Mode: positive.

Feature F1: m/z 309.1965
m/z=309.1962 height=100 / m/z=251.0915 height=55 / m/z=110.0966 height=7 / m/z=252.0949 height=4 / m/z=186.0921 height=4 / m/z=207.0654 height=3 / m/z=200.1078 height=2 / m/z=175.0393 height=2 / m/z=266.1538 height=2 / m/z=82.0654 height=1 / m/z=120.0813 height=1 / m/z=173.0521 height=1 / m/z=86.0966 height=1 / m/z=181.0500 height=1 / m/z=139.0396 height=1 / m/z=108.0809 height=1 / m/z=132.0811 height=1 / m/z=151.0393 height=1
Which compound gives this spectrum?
Not annotated. Observed at 140 s.

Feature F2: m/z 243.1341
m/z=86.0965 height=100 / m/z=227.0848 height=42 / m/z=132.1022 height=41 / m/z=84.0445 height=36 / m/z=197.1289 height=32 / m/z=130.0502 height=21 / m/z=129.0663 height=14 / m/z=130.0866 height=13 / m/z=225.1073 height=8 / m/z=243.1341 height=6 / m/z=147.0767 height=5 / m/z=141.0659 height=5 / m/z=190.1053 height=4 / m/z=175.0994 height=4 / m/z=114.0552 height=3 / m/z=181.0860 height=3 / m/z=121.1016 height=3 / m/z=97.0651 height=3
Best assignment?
Composition C11H19N2O4+; not identified further. Likely class: Carboxylic acids and derivatives. Estimated probability 1.00. Observed at 142 s.
Peak formulas, by exact mass: 84.0445 C4H6NO+ | 86.0965 C5H12N+ | 129.0663 C5H9N2O2+ | 130.0502 C5H8NO3+ | 130.0866 C6H12NO2+ | 132.1022 C6H14NO2+ | 141.0659 C6H9N2O2+ | 147.0767 C5H11N2O3+ | 197.1289 C10H17N2O2+ | 243.1341 precursor

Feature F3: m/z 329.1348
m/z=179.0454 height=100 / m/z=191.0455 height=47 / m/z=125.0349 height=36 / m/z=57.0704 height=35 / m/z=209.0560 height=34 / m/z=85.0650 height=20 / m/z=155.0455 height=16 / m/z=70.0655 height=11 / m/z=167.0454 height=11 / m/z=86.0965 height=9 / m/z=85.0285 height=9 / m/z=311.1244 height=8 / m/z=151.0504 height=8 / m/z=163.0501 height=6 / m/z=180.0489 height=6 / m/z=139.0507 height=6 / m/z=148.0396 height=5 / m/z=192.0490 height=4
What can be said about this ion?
C14H21N2O7+; most likely C14H20N2O7 as [M+H]+. No structure assigned. Estimated probability 0.98. Observed at 160 s.
Peak formulas, by exact mass: 57.0704 C4H9+ | 70.0655 C4H8N+ | 85.0285 C4H5O2+ | 85.0650 C5H9O+ | 86.0965 C5H12N+ | 125.0349 C5H5N2O2+ | 139.0507 C6H7N2O2+ | 148.0396 C8H6NO2+ | 151.0504 C7H7N2O2+ | 155.0455 C6H7N2O3+ | 163.0501 C8H7N2O2+ | 167.0454 C7H7N2O3+ | 179.0454 C8H7N2O3+ | 209.0560 C9H9N2O4+ | 311.1244 C14H19N2O6+

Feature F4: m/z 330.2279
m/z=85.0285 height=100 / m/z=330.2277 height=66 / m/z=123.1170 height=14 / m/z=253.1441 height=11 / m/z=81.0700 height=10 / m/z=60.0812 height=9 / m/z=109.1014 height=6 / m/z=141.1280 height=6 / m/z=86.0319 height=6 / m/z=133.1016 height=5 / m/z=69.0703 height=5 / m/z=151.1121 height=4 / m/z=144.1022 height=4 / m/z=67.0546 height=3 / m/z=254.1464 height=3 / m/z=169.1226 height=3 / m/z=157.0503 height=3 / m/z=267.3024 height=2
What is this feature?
Fragments are those of a acylcarnitine. Mass fits CAR 10:1;O, C17H31NO5, as [M+H]+. The places of the oxygens and of any double bond are not determined. Observed at 183 s.
Peak formulas, by exact mass: 60.0812 C3H10N+ | 69.0703 C5H9+ | 81.0700 C6H9+ | 85.0285 C4H5O2+ | 109.1014 C8H13+ | 123.1170 C9H15+ | 133.1016 C10H13+ | 141.1280 C9H17O+ | 151.1121 C10H15O+ | 253.1441 C14H21O4+ | 330.2277 precursor

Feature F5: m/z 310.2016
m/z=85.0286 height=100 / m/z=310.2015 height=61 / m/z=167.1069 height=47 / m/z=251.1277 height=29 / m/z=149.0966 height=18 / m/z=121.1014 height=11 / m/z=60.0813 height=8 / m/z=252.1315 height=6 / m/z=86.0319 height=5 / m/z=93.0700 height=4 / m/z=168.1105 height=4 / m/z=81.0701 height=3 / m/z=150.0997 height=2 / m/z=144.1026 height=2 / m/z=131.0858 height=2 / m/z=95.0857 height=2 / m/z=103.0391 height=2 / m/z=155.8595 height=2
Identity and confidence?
CAR 10:3, C17H27NO4, [M+H]+; acylcarnitine by its class-specific fragments. Double-bond position and branching are not determined. Observed at 194 s.
Peak formulas, by exact mass: 60.0813 C3H10N+ | 85.0286 C4H5O2+ | 121.1014 C9H13+ | 149.0966 C10H13O+ | 167.1069 C10H15O2+ | 251.1277 C14H19O4+ | 310.2015 precursor

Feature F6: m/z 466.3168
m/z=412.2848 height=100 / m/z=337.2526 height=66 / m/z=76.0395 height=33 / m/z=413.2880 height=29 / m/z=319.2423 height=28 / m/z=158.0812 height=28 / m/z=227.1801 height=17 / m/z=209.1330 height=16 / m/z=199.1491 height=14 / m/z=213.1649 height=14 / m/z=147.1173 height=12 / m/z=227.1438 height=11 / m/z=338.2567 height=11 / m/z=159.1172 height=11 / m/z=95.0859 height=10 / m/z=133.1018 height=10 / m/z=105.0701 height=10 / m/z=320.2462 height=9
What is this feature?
[M+H]+ of C26H43NO6. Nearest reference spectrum glycocholic acid, CC(CCC(=O)NCC(=O)O)C1CCC2C3C(O)CC4CC(O)CCC4(C)C3CC(O)C12C; the fit is partial, so an isomer is as likely. Compound class: Lipids and lipid-like molecules / Steroids and steroid derivatives. Observed at 216 s.
Peak formulas, by exact mass: 76.0395 C2H6NO2+ | 95.0859 C7H11+ | 105.0701 C8H9+ | 133.1018 C10H13+ | 147.1173 C11H15+ | 158.0812 C7H12NO3+ | 159.1172 C12H15+ | 199.1491 C15H19+ | 209.1330 C16H17+ | 213.1649 C16H21+ | 227.1438 C16H19O+ | 227.1801 C17H23+ | 319.2423 C24H31+ | 337.2526 C24H33O+ | 412.2848 C26H38NO3+

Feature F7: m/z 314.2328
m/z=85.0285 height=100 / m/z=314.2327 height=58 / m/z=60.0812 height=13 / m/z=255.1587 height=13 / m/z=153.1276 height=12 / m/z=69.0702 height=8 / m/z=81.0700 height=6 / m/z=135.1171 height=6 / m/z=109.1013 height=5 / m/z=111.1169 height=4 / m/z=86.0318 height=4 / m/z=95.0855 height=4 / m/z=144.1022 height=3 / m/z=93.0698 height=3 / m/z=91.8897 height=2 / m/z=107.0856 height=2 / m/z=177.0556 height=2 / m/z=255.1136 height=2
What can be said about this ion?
Level 3: CAR 10:1 | C17H31NO4 | [M+H]+. Double-bond position and branching are not determined. Observed at 216 s.
Peak formulas, by exact mass: 60.0812 C3H10N+ | 69.0702 C5H9+ | 81.0700 C6H9+ | 85.0285 C4H5O2+ | 109.1013 C8H13+ | 111.1169 C8H15+ | 135.1171 C10H15+ | 153.1276 C10H17O+ | 255.1587 C14H23O4+ | 314.2327 precursor

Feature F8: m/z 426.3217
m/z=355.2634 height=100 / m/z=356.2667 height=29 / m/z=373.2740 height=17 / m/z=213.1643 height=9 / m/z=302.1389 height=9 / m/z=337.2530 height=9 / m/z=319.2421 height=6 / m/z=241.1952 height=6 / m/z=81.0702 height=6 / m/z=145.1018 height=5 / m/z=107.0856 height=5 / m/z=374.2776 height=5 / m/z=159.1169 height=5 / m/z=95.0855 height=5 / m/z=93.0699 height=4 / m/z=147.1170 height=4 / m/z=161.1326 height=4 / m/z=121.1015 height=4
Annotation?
Formula C24H40O5, ion [M+NH4]+. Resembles cholic acid (CC(CCC(=O)O)C1CCC2C3C(O)CC4CC(O)CCC4(C)C3CC(O)C12C) but not peak for peak; possibly an isomer. (Lipids and lipid-like molecules > Steroids and steroid derivatives). Observed at 226 s.
Peak formulas, by exact mass: 81.0702 C6H9+ | 93.0699 C7H9+ | 95.0855 C7H11+ | 107.0856 C8H11+ | 121.1015 C9H13+ | 145.1018 C11H13+ | 147.1170 C11H15+ | 159.1169 C12H15+ | 161.1326 C12H17+ | 213.1643 C16H21+ | 337.2530 C24H33O+ | 355.2634 C24H35O2+ | 373.2740 C24H37O3+

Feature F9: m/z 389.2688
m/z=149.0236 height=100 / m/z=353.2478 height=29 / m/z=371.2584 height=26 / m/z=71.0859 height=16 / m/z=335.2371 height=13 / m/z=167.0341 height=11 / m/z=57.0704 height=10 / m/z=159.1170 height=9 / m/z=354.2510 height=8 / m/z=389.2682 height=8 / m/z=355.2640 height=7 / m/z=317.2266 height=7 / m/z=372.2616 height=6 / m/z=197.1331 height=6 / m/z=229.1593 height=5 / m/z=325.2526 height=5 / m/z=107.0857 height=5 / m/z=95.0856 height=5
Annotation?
Composition C24H37O4+; not identified further. Likely class: Steroids and steroid derivatives. Estimated probability 1.00. Observed at 229 s.
Peak formulas, by exact mass: 57.0704 C4H9+ | 71.0859 C5H11+ | 95.0856 C7H11+ | 107.0857 C8H11+ | 149.0236 C8H5O3+ | 159.1170 C12H15+ | 167.0341 C8H7O4+ | 197.1331 C15H17+ | 229.1593 C16H21O+ | 317.2266 C24H29+ | 325.2526 C23H33O+ | 335.2371 C24H31O+ | 353.2478 C24H33O2+ | 371.2584 C24H35O3+ | 389.2682 precursor

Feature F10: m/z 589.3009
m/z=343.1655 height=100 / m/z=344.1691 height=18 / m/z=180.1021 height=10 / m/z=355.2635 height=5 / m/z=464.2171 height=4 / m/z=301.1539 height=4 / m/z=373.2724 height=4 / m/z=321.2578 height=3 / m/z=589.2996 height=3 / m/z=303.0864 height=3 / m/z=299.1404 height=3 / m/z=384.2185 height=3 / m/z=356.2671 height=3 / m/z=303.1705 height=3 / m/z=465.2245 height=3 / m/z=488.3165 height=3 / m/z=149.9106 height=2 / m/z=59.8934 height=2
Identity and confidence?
C33H41N4O6+; most likely C33H40N4O6 as [M+H]+. No structure assigned. Likely class: Tetrapyrroles and derivatives. Estimated probability 0.94. Observed at 237 s.
Possible structures for C33H40N4O6 [M+H]+ (probability): C=CC1=C(C)C(CC2=NC(=Cc3[nH]c(CC4NC(=O)C(C)=C4CC)c(C)c3CCC(=O)O)C(CCC(=O)O)=C2C)NC1=O (42%) | none of these (58%)
Peak formulas, by exact mass: 180.1021 C10H14NO2+ | 343.1655 C19H23N2O4+ | 355.2635 C24H35O2+ | 464.2171 C26H30N3O5+ | 589.2996 precursor

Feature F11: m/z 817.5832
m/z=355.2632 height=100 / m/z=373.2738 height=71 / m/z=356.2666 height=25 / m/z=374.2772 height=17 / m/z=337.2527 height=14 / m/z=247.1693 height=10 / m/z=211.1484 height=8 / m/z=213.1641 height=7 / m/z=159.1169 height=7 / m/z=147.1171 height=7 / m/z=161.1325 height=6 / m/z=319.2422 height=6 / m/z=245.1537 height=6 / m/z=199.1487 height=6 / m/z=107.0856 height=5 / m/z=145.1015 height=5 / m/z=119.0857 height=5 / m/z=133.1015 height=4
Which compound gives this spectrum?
Composition C48H81O10+; not identified further. Likely class: Steroids and steroid derivatives. Estimated probability 1.00. Observed at 238 s.
Possible structures for C24H40O5 [2M+H]+ (probability): cholic acid, CC(CCC(=O)O)C1CCC2C3C(O)CC4CC(O)CCC4(C)C3CC(O)C12C (30%) | none of these (70%)
Peak formulas, by exact mass: 107.0856 C8H11+ | 119.0857 C9H11+ | 133.1015 C10H13+ | 145.1015 C11H13+ | 147.1171 C11H15+ | 159.1169 C12H15+ | 161.1325 C12H17+ | 199.1487 C15H19+ | 211.1484 C16H19+ | 213.1641 C16H21+ | 245.1537 C16H21O2+ | 247.1693 C16H23O2+ | 319.2422 C24H31+ | 337.2527 C24H33O+ | 355.2632 C24H35O2+ | 373.2738 C24H37O3+

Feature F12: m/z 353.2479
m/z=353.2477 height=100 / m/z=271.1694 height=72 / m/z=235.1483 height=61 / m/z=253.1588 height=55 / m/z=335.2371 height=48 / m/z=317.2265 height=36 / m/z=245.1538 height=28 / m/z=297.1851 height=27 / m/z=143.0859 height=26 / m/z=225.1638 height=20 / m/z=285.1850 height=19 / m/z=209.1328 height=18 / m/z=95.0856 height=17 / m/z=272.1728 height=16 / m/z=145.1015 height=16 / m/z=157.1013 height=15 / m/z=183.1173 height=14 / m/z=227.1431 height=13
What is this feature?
Composition C24H33O2+; not identified further. Likely class: Steroids and steroid derivatives. May be an in-source fragment. Estimated probability 0.99. Observed at 240 s.
Peak formulas, by exact mass: 95.0856 C7H11+ | 143.0859 C11H11+ | 145.1015 C11H13+ | 157.1013 C12H13+ | 183.1173 C14H15+ | 209.1328 C16H17+ | 225.1638 C17H21+ | 227.1431 C16H19O+ | 235.1483 C18H19+ | 245.1538 C16H21O2+ | 253.1588 C18H21O+ | 271.1694 C18H23O2+ | 285.1850 C19H25O2+ | 297.1851 C20H25O2+ | 317.2265 C24H29+ | 335.2371 C24H31O+ | 353.2477 precursor

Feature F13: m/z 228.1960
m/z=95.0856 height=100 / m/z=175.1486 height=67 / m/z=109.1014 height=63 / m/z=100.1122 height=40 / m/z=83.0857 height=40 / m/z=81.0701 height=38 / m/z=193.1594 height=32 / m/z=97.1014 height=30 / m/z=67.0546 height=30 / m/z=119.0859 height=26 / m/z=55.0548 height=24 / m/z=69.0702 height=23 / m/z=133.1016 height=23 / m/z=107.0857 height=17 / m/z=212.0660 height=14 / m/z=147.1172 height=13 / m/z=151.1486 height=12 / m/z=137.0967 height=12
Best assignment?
Composition C13H26NO2+; not identified further. Likely class: Fatty Acyls. Estimated probability 1.00. Observed at 243 s.
Peak formulas, by exact mass: 55.0548 C4H7+ | 67.0546 C5H7+ | 69.0702 C5H9+ | 81.0701 C6H9+ | 83.0857 C6H11+ | 95.0856 C7H11+ | 97.1014 C7H13+ | 100.1122 C6H14N+ | 107.0857 C8H11+ | 109.1014 C8H13+ | 119.0859 C9H11+ | 133.1016 C10H13+ | 147.1172 C11H15+ | 151.1486 C11H19+ | 175.1486 C13H19+ | 193.1594 C13H21O+

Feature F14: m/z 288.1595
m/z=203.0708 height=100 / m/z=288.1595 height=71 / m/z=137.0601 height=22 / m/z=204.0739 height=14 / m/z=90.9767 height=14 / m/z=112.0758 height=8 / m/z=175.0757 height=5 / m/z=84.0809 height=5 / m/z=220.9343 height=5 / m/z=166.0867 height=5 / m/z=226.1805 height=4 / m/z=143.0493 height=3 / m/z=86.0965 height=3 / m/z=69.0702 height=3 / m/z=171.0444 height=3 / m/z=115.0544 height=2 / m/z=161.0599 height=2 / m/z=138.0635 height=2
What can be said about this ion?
Composition C17H22NO3+; not identified further. Likely class: Phenols. Estimated probability 1.00. Observed at 251 s.
Peak formulas, by exact mass: 84.0809 C5H10N+ | 112.0758 C6H10NO+ | 137.0601 C8H9O2+ | 166.0867 C9H12NO2+ | 175.0757 C11H11O2+ | 203.0708 C12H11O3+ | 288.1595 precursor

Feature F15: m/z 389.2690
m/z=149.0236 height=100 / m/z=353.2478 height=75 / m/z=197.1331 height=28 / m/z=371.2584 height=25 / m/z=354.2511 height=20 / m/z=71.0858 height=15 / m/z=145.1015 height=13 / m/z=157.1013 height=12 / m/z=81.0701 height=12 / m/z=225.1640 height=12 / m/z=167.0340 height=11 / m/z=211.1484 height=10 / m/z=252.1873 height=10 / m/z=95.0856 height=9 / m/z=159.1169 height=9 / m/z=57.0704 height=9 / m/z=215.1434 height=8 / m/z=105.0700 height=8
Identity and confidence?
Composition C24H37O4+; not identified further. Likely class: Steroids and steroid derivatives. May be an in-source fragment. Estimated probability 1.00. Observed at 251 s.
Peak formulas, by exact mass: 57.0704 C4H9+ | 71.0858 C5H11+ | 81.0701 C6H9+ | 95.0856 C7H11+ | 105.0700 C8H9+ | 145.1015 C11H13+ | 149.0236 C8H5O3+ | 157.1013 C12H13+ | 159.1169 C12H15+ | 167.0340 C8H7O4+ | 197.1331 C15H17+ | 211.1484 C16H19+ | 215.1434 C15H19O+ | 225.1640 C17H21+ | 252.1873 C19H24+• | 353.2478 C24H33O2+ | 371.2584 C24H35O3+

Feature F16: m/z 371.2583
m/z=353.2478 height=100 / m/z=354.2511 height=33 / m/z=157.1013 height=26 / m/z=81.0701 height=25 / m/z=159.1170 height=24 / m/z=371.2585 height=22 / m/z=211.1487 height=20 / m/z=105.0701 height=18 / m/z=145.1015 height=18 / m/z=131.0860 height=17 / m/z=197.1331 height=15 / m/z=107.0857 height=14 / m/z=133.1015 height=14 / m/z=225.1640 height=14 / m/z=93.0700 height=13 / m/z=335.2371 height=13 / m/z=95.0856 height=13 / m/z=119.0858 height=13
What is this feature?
Composition C24H35O3+; not identified further. Likely class: Steroids and steroid derivatives. May be an in-source fragment. Estimated probability 1.00. Observed at 252 s.
Peak formulas, by exact mass: 81.0701 C6H9+ | 93.0700 C7H9+ | 95.0856 C7H11+ | 105.0701 C8H9+ | 107.0857 C8H11+ | 119.0858 C9H11+ | 131.0860 C10H11+ | 133.1015 C10H13+ | 145.1015 C11H13+ | 157.1013 C12H13+ | 159.1170 C12H15+ | 197.1331 C15H17+ | 211.1487 C16H19+ | 225.1640 C17H21+ | 335.2371 C24H31O+ | 353.2478 C24H33O2+ | 371.2585 precursor

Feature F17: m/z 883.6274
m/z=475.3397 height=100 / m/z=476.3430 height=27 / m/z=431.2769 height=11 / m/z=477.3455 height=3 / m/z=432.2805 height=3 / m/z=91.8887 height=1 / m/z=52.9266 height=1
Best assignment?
No annotation. Observed at 262 s.

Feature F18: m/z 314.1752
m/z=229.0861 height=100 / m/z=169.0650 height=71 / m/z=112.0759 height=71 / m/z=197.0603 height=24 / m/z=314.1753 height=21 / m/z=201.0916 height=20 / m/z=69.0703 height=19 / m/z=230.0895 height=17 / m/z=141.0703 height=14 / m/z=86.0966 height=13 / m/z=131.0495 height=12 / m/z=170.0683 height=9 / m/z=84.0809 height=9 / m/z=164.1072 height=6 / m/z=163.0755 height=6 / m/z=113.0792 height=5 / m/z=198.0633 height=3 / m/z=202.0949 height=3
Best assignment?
Composition C19H24NO3+; not identified further. Likely class: Phenols. Estimated probability 1.00. Observed at 264 s.
Peak formulas, by exact mass: 69.0703 C5H9+ | 84.0809 C5H10N+ | 86.0966 C5H12N+ | 112.0759 C6H10NO+ | 131.0495 C9H7O+ | 141.0703 C11H9+ | 163.0755 C10H11O2+ | 164.1072 C10H14NO+ | 169.0650 C12H9O+ | 197.0603 C13H9O2+ | 201.0916 C13H13O2+ | 229.0861 C14H13O3+ | 314.1753 precursor

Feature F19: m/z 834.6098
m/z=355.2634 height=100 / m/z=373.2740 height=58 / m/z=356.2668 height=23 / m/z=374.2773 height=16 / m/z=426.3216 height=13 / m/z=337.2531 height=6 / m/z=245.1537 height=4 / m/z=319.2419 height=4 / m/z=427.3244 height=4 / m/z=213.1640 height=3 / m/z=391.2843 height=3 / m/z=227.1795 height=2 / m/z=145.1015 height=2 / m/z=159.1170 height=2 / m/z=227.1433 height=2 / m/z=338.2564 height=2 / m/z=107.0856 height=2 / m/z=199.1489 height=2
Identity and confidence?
Composition C48H84NO10+; not identified further. Estimated probability 0.95. Observed at 266 s.
Peak formulas, by exact mass: 245.1537 C16H21O2+ | 337.2531 C24H33O+ | 355.2634 C24H35O2+ | 373.2740 C24H37O3+ | 426.3216 C24H44NO5+

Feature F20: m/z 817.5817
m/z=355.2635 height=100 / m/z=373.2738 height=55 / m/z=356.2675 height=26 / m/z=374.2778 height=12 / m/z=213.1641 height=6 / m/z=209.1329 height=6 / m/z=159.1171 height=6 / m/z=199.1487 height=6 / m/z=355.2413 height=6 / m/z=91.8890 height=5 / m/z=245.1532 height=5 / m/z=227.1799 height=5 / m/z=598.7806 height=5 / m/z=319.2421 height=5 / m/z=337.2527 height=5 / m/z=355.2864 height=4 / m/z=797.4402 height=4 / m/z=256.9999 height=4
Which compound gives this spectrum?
Composition C48H81O10+; not identified further. Likely class: Steroids and steroid derivatives. Estimated probability 1.00. Observed at 267 s.
Possible structures for C24H40O5 [2M+H]+ (probability): cholic acid, CC(CCC(=O)O)C1CCC2C3C(O)CC4CC(O)CCC4(C)C3CC(O)C12C (30%) | none of these (70%)
Peak formulas, by exact mass: 159.1171 C12H15+ | 199.1487 C15H19+ | 209.1329 C16H17+ | 213.1641 C16H21+ | 227.1799 C17H23+ | 245.1532 C16H21O2+ | 319.2421 C24H31+ | 337.2527 C24H33O+ | 355.2413 C27H31+ | 355.2635 C24H35O2+ | 373.2738 C24H37O3+

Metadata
Organism: Homo sapiens
MS platform: Q Exactive
Study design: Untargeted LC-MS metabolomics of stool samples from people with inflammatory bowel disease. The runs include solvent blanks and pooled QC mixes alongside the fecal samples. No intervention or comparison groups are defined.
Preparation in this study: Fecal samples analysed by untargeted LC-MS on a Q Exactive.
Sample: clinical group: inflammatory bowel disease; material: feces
Dataset: IBD Stool Samples Metabolomics
Repository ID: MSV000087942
